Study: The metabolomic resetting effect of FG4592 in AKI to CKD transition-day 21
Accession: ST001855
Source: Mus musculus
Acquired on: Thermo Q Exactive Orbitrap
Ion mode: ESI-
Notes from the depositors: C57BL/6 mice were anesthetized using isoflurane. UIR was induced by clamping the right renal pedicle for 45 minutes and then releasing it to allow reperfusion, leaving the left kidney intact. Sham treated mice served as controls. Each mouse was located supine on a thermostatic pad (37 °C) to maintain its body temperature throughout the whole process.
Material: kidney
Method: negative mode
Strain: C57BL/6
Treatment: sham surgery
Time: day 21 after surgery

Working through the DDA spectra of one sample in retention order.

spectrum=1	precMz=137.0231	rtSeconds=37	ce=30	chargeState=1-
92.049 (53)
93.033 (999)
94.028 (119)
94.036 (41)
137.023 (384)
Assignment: Ion C7H5O3-, likely [M-H]- of C7H6O3; structure open. Confidence 0.99.
Annotated peaks: 93.033: C6H5O- (CO2 lost) | 137.023: C7H5O3- precursor
Structure candidates for C7H6O3 [M-H]-, most likely first: 4-Hydroxybenzoic acid, O=C(O)c1ccc(O)cc1 24% | Salicylic acid, O=C(O)c1ccccc1O 15% | 3-oxocyclohexa-1,4-diene-1-carboxylic acid, O=C1C=CCC(C(=O)O)=C1 3% | not listed 58%

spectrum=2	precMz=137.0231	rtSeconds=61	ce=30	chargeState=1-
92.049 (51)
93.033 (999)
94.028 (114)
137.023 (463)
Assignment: Ion C7H5O3-, likely [M-H]- of C7H6O3; structure open. Confidence 0.99.
Annotated peaks: 93.033: C6H5O- (CO2 lost) | 137.023: C7H5O3- precursor
Structure candidates for C7H6O3 [M-H]-, most likely first: 4-Hydroxybenzoic acid, O=C(O)c1ccc(O)cc1 24% | Salicylic acid, O=C(O)c1ccccc1O 15% | 3-oxocyclohexa-1,4-diene-1-carboxylic acid, O=C1C=CCC(C(=O)O)=C1 3% | not listed 58%

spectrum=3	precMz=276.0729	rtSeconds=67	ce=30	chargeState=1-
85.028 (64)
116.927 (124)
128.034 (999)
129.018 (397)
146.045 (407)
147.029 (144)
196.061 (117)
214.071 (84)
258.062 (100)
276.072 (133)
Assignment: The ion is C10H14NO8-. Class: Carboxylic acids and derivatives. Confidence 0.99.
Annotated peaks: 85.028: C4H5O2- | 128.034: C5H6NO3- | 129.018: C5H5O4- | 146.045: C5H8NO4- | 147.029: C5H7O5- | 196.061: C9H10NO4- (CH4O4 lost) | 214.071: C9H12NO5- (CH2O3 lost) | 276.072: C10H14NO8- precursor

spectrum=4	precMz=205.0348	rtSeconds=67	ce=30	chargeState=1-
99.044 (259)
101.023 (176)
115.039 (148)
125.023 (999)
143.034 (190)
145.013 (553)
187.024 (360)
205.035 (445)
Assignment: The ion is C7H9O7-. Class: Carboxylic acids and derivatives. Confidence 1.00.
Annotated peaks: 99.044: C5H7O2- | 101.023: C4H5O3- | 115.039: C5H7O3- (C2H2O4 lost) | 125.023: C6H5O3- (CH4O4 lost) | 143.034: C6H7O4- (CH2O3 lost) | 145.013: C5H5O5- (C2H4O2 lost) | 187.024: C7H7O6- (H2O lost) | 205.035: C7H9O7- precursor

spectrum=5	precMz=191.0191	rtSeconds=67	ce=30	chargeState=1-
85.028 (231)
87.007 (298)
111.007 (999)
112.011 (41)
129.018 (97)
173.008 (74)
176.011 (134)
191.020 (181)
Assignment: Level 2: Citric acid | C6H8O7 | [M-H]- | O=C(O)CC(O)(CC(=O)O)C(=O)O Isomers are not excluded. Belongs to Organic acids and derivatives > Carboxylic acids and derivatives.
Annotated peaks: 85.028: C4H5O2- | 87.007: C3H3O3- | 111.007: C5H3O3- (CH4O4 lost) | 129.018: C5H5O4- (CH2O3 lost) | 173.008: C6H5O6- (H2O lost) | 191.020: C6H7O7- precursor

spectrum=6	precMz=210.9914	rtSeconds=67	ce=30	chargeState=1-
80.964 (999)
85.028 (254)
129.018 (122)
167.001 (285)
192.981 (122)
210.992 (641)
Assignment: Ion C5H7O7S-, likely [M-H]- of C5H8O7S; structure open. Confidence 0.99.
Annotated peaks: 80.964: HO3S- | 85.028: C4H5O2- | 129.018: C5H5O4- (H2O3S lost) | 167.001: C4H7O5S- (CO2 lost) | 192.981: C5H5O6S- (H2O lost) | 210.992: C5H7O7S- precursor
Structure candidates for C5H8O7S [M-H]-, most likely first: 2-(sulfomethyl)butanedioic acid, O=C(O)CC(CS(=O)(=O)O)C(=O)O 7% | 3-sulfopentanedioic acid, O=C(O)CC(CC(=O)O)S(=O)(=O)O 6% | not listed 87%

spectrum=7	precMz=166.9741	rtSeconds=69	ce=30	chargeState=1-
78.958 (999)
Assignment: Ion C3H4O6P-, likely [M-H]- of C3H5O6P; structure open. Confidence 0.93.
Annotated peaks: 78.958: O3P- (C3H4O3 lost)
Structure candidates for C3H5O6P [M-H]-, most likely first: Phosphoenolpyruvate, C=C(OP(=O)(O)O)C(=O)O 14% | phosphono 2-hydroxyprop-2-enoate, C=C(O)C(=O)OP(=O)(O)O 5% | Phosphonopyruvate, O=C(O)C(=O)CP(=O)(O)O 5% | not listed 76%

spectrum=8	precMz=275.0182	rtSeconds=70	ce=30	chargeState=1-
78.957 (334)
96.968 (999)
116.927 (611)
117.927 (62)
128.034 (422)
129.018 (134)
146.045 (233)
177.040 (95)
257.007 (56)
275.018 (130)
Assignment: Ion C6H12O10P-, likely [M-H]- of C6H13O10P; structure open. Class: Organooxygen compounds. Confidence 1.00.
Annotated peaks: 78.957: O3P- | 96.968: H2O4P- | 129.018: C5H5O4- | 177.040: C6H9O6- (H3PO4 lost) | 275.018: C6H12O10P- precursor
Structure candidates for C6H13O10P [M-H]-, most likely first: 6-phosphogluconic acid, O=C(O)C(O)C(O)C(O)C(O)COP(=O)(O)O 30% | 2,3,4,6-tetrahydroxy-5-phosphonooxyhexanoic acid, O=C(O)C(O)C(O)C(O)C(CO)OP(=O)(O)O 8% | 2-Carboxyarabinitol 5-phosphate, O=C(O)C(O)(CO)C(O)C(O)COP(=O)(O)O 4% | not listed 58%

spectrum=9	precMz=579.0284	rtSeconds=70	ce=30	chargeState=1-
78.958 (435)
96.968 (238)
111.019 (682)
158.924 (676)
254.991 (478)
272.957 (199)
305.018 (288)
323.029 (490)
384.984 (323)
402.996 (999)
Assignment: [M-H]- of Uridine 5'-diphosphoglucuronic acid (C15H22N2O18P2); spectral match. O=C(O)C1OC(OP(=O)(O)OP(=O)(O)OCC2OC(n3ccc(=O)[nH]c3=O)C(O)C2O)C(O)C(O)C1O Stereochemistry is not determined. Compound class: Nucleosides, nucleotides, and analogues / Pyrimidine nucleotides.
Annotated peaks: 78.958: O3P- | 96.968: H2O4P- | 111.019: C4H3N2O2-

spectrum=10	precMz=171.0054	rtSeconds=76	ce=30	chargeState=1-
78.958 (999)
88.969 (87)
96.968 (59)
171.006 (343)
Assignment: Ion C3H8O6P-, likely [M-H]- of C3H9O6P; structure open. Confidence 0.97.
Annotated peaks: 78.958: O3P- (C3H8O3 lost) | 96.968: H2O4P- (C3H6O2 lost) | 171.006: C3H8O6P- precursor
Structure candidates for C3H9O6P [M-H]-, most likely first: Glycerol 3-phosphate, O=P(O)(O)OCC(O)CO 14% | Glycerol 2-phosphate, O=P(O)(O)OC(CO)CO 6% | 1,1-dihydroxypropan-2-yl dihydrogen phosphate, CC(OP(=O)(O)O)C(O)O 5% | not listed 75%

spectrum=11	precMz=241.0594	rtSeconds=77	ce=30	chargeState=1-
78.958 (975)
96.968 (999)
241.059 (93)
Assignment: Ion C6H14N2O6P-, likely [M-H]- of C6H15N2O6P; structure open. Confidence 0.96.
Annotated peaks: 78.958: O3P- | 96.968: H2O4P- | 241.059: C6H14N2O6P- precursor
Structure candidates for C6H15N2O6P [M-H]-, most likely first: NCCCNC(COP(=O)(O)O)C(=O)O (in silico) 6% | 5-phosphonooxy-lysine, NCC(CCC(N)C(=O)O)OP(=O)(O)O 5% | not listed 89%

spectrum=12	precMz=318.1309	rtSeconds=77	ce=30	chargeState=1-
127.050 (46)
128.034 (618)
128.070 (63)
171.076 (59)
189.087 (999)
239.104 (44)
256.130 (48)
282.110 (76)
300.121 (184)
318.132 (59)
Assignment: The ion is C12H20N3O7-. Class: Carboxylic acids and derivatives. Confidence 1.00.
Annotated peaks: 127.050: C5H7N2O2- | 128.034: C5H6NO3- | 128.070: C6H10NO2- | 171.076: C7H11N2O3- | 189.087: C7H13N2O4- | 239.104: C11H15N2O4- (CH5NO3 lost) | 256.130: C11H18N3O4- (CH2O3 lost)

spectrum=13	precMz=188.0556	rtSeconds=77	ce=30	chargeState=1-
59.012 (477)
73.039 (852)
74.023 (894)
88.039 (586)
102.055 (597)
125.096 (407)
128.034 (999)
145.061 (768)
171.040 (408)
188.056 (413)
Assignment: The ion is C7H10NO5-. Class: Carboxylic acids and derivatives. Confidence 0.99.
Annotated peaks: 59.012: C2H3O2- | 74.023: C2H4NO2- | 88.039: C3H6NO2- | 102.055: C4H8NO2- (C3H2O3 lost) | 128.034: C5H6NO3- (C2H4O2 lost) | 188.056: C7H10NO5- precursor

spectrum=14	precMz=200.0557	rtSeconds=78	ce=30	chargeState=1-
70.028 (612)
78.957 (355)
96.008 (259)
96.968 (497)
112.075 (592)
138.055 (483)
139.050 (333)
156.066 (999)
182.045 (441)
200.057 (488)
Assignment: The ion is C8H10NO5-. Class: Carboxylic acids and derivatives. Confidence 0.99.
Annotated peaks: 70.028: C3H4NO- | 96.008: C4H2NO2- | 112.075: C6H10NO- (C2O4 lost) | 138.055: C7H8NO2- (CH2O3 lost) | 156.066: C7H10NO3- (CO2 lost) | 182.045: C8H8NO4- (H2O lost)

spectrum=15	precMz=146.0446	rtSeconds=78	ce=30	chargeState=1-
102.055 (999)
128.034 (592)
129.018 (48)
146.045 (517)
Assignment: The ion is C5H8NO4-. Class: Carboxylic acids and derivatives. Confidence 1.00.
Annotated peaks: 102.055: C4H8NO2- (CO2 lost) | 128.034: C5H6NO3- (H2O lost) | 129.018: C5H5O4- (NH3 lost) | 146.045: C5H8NO4- precursor

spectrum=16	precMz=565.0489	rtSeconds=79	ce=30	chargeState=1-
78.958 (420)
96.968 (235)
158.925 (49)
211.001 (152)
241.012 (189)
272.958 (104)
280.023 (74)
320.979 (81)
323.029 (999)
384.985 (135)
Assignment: Uridine diphosphate glucose, C15H24N2O17P2, [M-H]-, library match (level 2). SMILES O=c1ccn(C2OC(COP(=O)(O)OP(=O)(O)OC3OC(CO)C(O)C(O)C3O)C(O)C2O)c(=O)[nH]1 Stereochemistry is not determined. Belongs to Nucleosides, nucleotides, and analogues / Pyrimidine nucleotides.
Annotated peaks: 78.958: O3P- | 96.968: H2O4P-

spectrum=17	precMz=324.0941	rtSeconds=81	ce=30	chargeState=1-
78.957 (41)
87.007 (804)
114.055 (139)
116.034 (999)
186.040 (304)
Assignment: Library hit: N-Glycolylneuraminic acid; C11H19NO10; [M-H]-; O=C(CO)NC1C(O)CC(O)(C(=O)O)OC1C(O)C(O)CO. (Organooxygen compounds).
Annotated peaks: 87.007: C3H3O3- | 114.055: C5H8NO2- | 116.034: C4H6NO3- | 186.040: C7H8NO5-

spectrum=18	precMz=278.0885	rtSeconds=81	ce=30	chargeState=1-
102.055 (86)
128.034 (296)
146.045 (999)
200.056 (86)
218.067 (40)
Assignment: Ion C10H16NO8-, likely [M-H]- of C10H17NO8; structure open. Confidence 0.98.
Annotated peaks: 102.055: C4H8NO2- | 128.034: C5H6NO3- | 146.045: C5H8NO4- | 200.056: C8H10NO5- (C2H6O3 lost) | 218.067: C8H12NO6- (C2H4O2 lost)

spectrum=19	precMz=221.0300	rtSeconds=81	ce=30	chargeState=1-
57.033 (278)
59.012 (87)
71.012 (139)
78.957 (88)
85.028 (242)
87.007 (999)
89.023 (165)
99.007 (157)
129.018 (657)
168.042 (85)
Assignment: The ion is C7H9O8-. Confidence 0.99.
Annotated peaks: 57.033: C3H5O- | 59.012: C2H3O2- | 71.012: C3H3O2- | 85.028: C4H5O2- | 87.007: C3H3O3- | 89.023: C3H5O3- | 99.007: C4H3O3- | 129.018: C5H5O4- (C2H4O4 lost)

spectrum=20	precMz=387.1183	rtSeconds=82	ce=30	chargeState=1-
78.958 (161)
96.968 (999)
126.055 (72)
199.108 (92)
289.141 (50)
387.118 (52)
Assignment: Ion C12H24N2O10P-, likely [M-H]- of C12H25N2O10P; structure open. Confidence 0.97.
Annotated peaks: 78.958: O3P- | 96.968: H2O4P- | 126.055: C6H8NO2-

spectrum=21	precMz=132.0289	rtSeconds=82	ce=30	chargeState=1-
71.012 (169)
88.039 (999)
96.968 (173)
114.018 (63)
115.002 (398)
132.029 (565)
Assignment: The ion is C4H6NO4-. Class: Carboxylic acids and derivatives. Confidence 1.00.
Annotated peaks: 71.012: C3H3O2- (CH3NO2 lost) | 88.039: C3H6NO2- (CO2 lost) | 114.018: C4H4NO3- (H2O lost) | 115.002: C4H3O4- (NH3 lost) | 132.029: C4H6NO4- precursor

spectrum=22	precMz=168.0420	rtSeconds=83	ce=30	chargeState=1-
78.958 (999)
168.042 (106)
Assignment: Ion C4H11NO4P-, likely [M-H]- of C4H12NO4P; structure open. Confidence 0.98.
Annotated peaks: 78.958: O3P- (C4H11NO lost) | 168.042: C4H11NO4P- precursor
Structure candidates for C4H12NO4P [M-H]-, most likely first: Demanyl phosphate, CN(C)CCOP(=O)(O)O 14% | 3-aminobutan-2-yl dihydrogen phosphate, CC(N)C(C)OP(=O)(O)O 4% | not listed 82%

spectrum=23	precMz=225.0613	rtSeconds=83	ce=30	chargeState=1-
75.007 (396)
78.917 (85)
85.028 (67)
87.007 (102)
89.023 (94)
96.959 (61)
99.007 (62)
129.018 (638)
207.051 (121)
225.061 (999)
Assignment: The ion is C7H13O8-. Class: Organooxygen compounds. Confidence 1.00.
Annotated peaks: 75.007: C2H3O3- | 85.028: C4H5O2- | 87.007: C3H3O3- | 89.023: C3H5O3- | 99.007: C4H3O3- | 129.018: C5H5O4- (C2H8O4 lost) | 207.051: C7H11O7- (H2O lost) | 225.061: C7H13O8- precursor

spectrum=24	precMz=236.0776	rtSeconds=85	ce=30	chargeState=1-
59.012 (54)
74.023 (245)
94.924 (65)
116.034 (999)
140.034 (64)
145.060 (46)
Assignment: The ion is C8H14NO7-. Class: Carboxylic acids and derivatives. Confidence 0.99.
Annotated peaks: 59.012: C2H3O2- | 74.023: C2H4NO2- | 116.034: C4H6NO3- | 140.034: C6H6NO3- (C2H8O4 lost)

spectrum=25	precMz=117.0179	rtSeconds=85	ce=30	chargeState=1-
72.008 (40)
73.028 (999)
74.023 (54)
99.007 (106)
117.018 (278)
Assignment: The ion is C4H5O4-. Confidence 1.00.
Annotated peaks: 73.028: C3H5O2- (CO2 lost) | 99.007: C4H3O3- (H2O lost) | 117.018: C4H5O4- precursor

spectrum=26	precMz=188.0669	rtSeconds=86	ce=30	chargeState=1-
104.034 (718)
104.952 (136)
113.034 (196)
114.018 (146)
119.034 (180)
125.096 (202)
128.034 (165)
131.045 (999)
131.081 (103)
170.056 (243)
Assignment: Ion C6H10N3O4-, likely [M-H]- of C6H11N3O4; structure open. Class: Carboxylic acids and derivatives. Confidence 0.76.
Annotated peaks: 104.034: C3H6NO3- (C3H4N2O lost) | 113.034: C4H5N2O2- (C2H5NO2 lost) | 114.018: C4H4NO3- (C2H6N2O lost) | 119.034: C4H7O4- (C2H3N3 lost) | 128.034: C5H6NO3- (CH4N2O lost) | 131.045: C4H7N2O3- (C2H3NO lost) | 170.056: C6H8N3O3- (H2O lost)
Structure candidates for C6H11N3O4 [M-H]-, most likely first: Glycyl-asparagine, NCC(=O)NC(CC(N)=O)C(=O)O 10% | 4-amino-2-(formamidomethylamino)-4-oxobutanoic acid, NC(=O)CC(NCNC=O)C(=O)O 4% | not listed 86%

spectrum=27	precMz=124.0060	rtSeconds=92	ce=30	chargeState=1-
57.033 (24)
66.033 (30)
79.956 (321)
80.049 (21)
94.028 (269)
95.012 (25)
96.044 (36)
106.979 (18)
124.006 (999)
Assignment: C2H7NO3S, seen as [M-H]-; assigned to Taurine, NCCS(=O)(=O)O. Class: Organic sulfonic acids and derivatives. Confidence 0.97.
Annotated peaks: 106.979: C2H3O3S- (NH3 lost) | 124.006: C2H6NO3S- precursor
Structure candidates for C2H7NO3S [M-H]-, most likely first: Taurine, NCCS(=O)(=O)O 97% | not listed 3%

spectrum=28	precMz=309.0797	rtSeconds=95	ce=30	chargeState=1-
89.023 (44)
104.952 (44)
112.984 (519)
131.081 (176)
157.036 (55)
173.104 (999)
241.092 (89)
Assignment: Unknown.

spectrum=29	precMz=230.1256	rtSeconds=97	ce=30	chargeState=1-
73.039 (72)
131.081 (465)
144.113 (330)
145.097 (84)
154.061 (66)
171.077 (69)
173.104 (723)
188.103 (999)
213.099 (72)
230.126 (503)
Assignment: The ion is C8H16N5O3-. Class: Carboxylic acids and derivatives. Confidence 1.00.
Annotated peaks: 73.039: C2H5N2O- | 131.081: C5H11N2O2- (C3H5N3O lost) | 144.113: C6H14N3O- (C2H2N2O2 lost) | 145.097: C6H13N2O2- (C2H3N3O lost) | 154.061: C6H8N3O2- (C2H8N2O lost) | 171.077: C7H11N2O3- (CH5N3 lost) | 173.104: C6H13N4O2- (C2H3NO lost) | 188.103: C7H14N3O3- (CH2N2 lost) | 213.099: C8H13N4O3- (NH3 lost) | 230.126: C8H16N5O3- precursor

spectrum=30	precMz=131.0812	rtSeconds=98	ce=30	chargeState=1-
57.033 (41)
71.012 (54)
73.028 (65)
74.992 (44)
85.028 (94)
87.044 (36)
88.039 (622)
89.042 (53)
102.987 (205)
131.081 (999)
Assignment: Ion C5H11N2O2-, likely [M-H]- of C5H12N2O2; structure open. Class: Carboxylic acids and derivatives. Confidence 0.95.
Annotated peaks: 57.033: C3H5O- (C2H6N2O lost) | 71.012: C3H3O2- (C2H8N2 lost) | 73.028: C3H5O2- (C2H6N2 lost) | 85.028: C4H5O2- (CH6N2 lost) | 87.044: C4H7O2- (CH4N2 lost) | 88.039: C3H6NO2- (C2H5N lost) | 131.081: C5H11N2O2- precursor
Structure candidates for C5H12N2O2 [M-H]-, most likely first: 2-(1-aminoethylamino)propanoic acid, CC(N)NC(C)C(=O)O 33% | not listed 67%
